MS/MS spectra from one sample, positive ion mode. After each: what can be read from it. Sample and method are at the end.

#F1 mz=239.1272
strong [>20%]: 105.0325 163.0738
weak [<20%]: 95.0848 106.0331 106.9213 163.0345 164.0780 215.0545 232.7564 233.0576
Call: C13H19O4+; most likely C13H18O4 as [M+H]+. No structure assigned. Likely class: Benzene and substituted derivatives. Observed at 92 s.
Ranked candidates for C13H18O4 [M+H]+: 1-(2-hydroxypropoxy)propan-2-yl benzoate, CC(O)COCC(C)OC(=O)c1ccccc1, p=0.19; 1-(1-hydroxypropan-2-yloxy)propan-2-yl benzoate, CC(CO)OCC(C)OC(=O)c1ccccc1, p=0.09; 2-(2-hydroxypropoxy)propyl benzoate, CC(O)COC(C)COC(=O)c1ccccc1, p=0.08; 3-(3-hydroxypropoxy)propyl benzoate, O=C(OCCCOCCCO)c1ccccc1, p=0.06; 2-(1-hydroxypropan-2-yloxy)propyl benzoate, CC(CO)OC(C)COC(=O)c1ccccc1, p=0.04; other, p=0.54
Peak assignments: 163.0738 = C10H11O2+ (C3H8O2 lost); 105.0325 = C7H5O+ (C6H14O3 lost); 95.0848 = C7H11+ (C6H8O4 lost)

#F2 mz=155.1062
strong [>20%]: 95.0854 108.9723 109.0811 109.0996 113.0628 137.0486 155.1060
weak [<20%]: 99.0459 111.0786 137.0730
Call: C9H15O2+; most likely C9H14O2 as [M+H]+. No structure assigned. Observed at 202 s.
Ranked candidates for C9H14O2 [M+H]+: 5-pentyl-3H-furan-2-one, CCCCCC1=CCC(=O)O1, p=0.27; CC1=C(O)C(=O)CC(C)(C)C1, p=0.03; other, p=0.70
Peak assignments: 155.1060 = C9H15O2+ (precursor); 109.0996 = C8H13+ (CH2O2 lost); 99.0459 = C5H7O2+ (C4H8 lost); 95.0854 = C7H11+ (C2H4O2 lost)

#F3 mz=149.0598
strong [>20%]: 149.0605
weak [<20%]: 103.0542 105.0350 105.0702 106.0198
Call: Composition C9H9O2+; not identified further. Possibly formed in the source. Observed at 359 s.
Peak assignments: 149.0605 = C9H9O2+ (precursor); 105.0702 = C8H9+ (CO2 lost); 105.0350 = C7H5O+ (C2H4O lost); 103.0542 = C8H7+ (CH2O2 lost)

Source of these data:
MS platform: maXis
Sample: run type: blank; method: reverse phase C18, positive ESI, maXis II
Title: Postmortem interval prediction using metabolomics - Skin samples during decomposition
